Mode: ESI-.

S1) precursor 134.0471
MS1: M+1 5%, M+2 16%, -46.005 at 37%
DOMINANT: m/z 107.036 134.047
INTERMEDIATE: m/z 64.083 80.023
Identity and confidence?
Composition C5H4N5-; not identified further. Estimated probability 1.00. Eluted at 10.7 min. CE 35.
Fragment ions: 107.036 C4H3N4- loss of HCN; 134.047 precursor

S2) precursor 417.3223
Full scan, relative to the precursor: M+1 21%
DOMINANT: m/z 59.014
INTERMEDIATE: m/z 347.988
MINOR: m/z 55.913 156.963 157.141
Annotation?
Composition C23H45O6-; not identified further. Estimated probability 0.97. Eluted at 11.1 min. CE 35.
Fragment ions: 59.014 C2H3O2-

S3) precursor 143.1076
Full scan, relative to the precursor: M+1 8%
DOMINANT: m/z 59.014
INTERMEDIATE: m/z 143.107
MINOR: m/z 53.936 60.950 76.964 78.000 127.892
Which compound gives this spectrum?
Likely formula C8H16O2 ([M-H]-, ion C8H15O2-). Estimated probability 0.95. Eluted at 15.8 min. CE 35.
Fragment ions: 59.014 C2H3O2- loss of C6H12; 143.107 precursor
Ranked candidates for C8H16O2 [M-H]-: Hexyl acetate, CCCCCCOC(C)=O (0.25); other (0.75)

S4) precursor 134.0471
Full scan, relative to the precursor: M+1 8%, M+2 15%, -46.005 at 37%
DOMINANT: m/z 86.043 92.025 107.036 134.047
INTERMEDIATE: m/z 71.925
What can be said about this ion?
Composition C5H4N5-; not identified further. Estimated probability 1.00. Eluted at 15.8 min. CE 35.
Fragment ions: 92.025 C4H2N3- loss of CH2N2; 107.036 C4H3N4- loss of HCN; 134.047 precursor

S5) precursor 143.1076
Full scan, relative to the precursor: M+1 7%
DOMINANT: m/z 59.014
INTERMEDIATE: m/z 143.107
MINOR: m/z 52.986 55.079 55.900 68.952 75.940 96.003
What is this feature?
Likely formula C8H16O2 ([M-H]-, ion C8H15O2-). Estimated probability 0.95. Eluted at 17.2 min. CE 35.
Fragment ions: 59.014 C2H3O2- loss of C6H12; 143.107 precursor
Ranked candidates for C8H16O2 [M-H]-: Hexyl acetate, CCCCCCOC(C)=O (0.25); other (0.75)

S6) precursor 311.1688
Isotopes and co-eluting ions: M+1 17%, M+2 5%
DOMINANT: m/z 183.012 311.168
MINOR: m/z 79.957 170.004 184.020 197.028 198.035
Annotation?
Likely formula C17H28O3S ([M-H]-, ion C17H27O3S-). Estimated probability 0.99. Eluted at 19.4 min. CE 35.
Fragment ions: 183.012 C8H7O3S-; 184.020 C8H8O3S-•; 311.168 precursor
Ranked candidates for C17H28O3S [M-H]-: 4-undecan-3-ylbenzenesulfonic acid, CCCCCCCCC(CC)c1ccc(S(=O)(=O)O)cc1 (0.13); 4-undecan-6-ylbenzenesulfonic acid, CCCCCC(CCCCC)c1ccc(S(=O)(=O)O)cc1 (0.11); C11-LAS, CCCCCCC(CCCC)c1ccc(S(=O)(=O)O)cc1 (0.07); 4-undecan-2-ylbenzenesulfonic acid, CCCCCCCCCC(C)c1ccc(S(=O)(=O)O)cc1 (0.07); other (0.62)

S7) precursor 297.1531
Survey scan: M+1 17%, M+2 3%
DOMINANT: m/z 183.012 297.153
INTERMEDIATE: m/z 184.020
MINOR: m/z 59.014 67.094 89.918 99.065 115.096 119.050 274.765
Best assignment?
Likely formula C16H26O3S ([M-H]-, ion C16H25O3S-). Estimated probability 0.97. Eluted at 19.4 min. CE 35.
Fragment ions: 59.014 C2H3O2-; 183.012 C8H7O3S-; 184.020 C8H8O3S-•; 297.153 precursor
Ranked candidates for C16H26O3S [M-H]-: 4-decan-3-ylbenzenesulfonic acid, CCCCCCCC(CC)c1ccc(S(=O)(=O)O)cc1 (0.09); 4-decan-2-ylbenzenesulfonic acid, CCCCCCCCC(C)c1ccc(S(=O)(=O)O)cc1 (0.07); 4-decylbenzenesulfonic acid, CCCCCCCCCCc1ccc(S(=O)(=O)O)cc1 (0.05); 4-decan-5-ylbenzenesulfonic acid, CCCCCC(CCCC)c1ccc(S(=O)(=O)O)cc1 (0.04); C10-LAS, CCCCCCC(CCC)c1ccc(S(=O)(=O)O)cc1 (0.04); other (0.71)

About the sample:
Species: Vibrio cholerae
Acquired on: Thermo Fusion Orbitrap
Study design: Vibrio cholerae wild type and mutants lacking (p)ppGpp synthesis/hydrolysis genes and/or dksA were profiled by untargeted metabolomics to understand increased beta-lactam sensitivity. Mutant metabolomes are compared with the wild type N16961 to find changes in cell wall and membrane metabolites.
Strain: N16961 background
Method: hilic neg
Material: bacterial cells
Sample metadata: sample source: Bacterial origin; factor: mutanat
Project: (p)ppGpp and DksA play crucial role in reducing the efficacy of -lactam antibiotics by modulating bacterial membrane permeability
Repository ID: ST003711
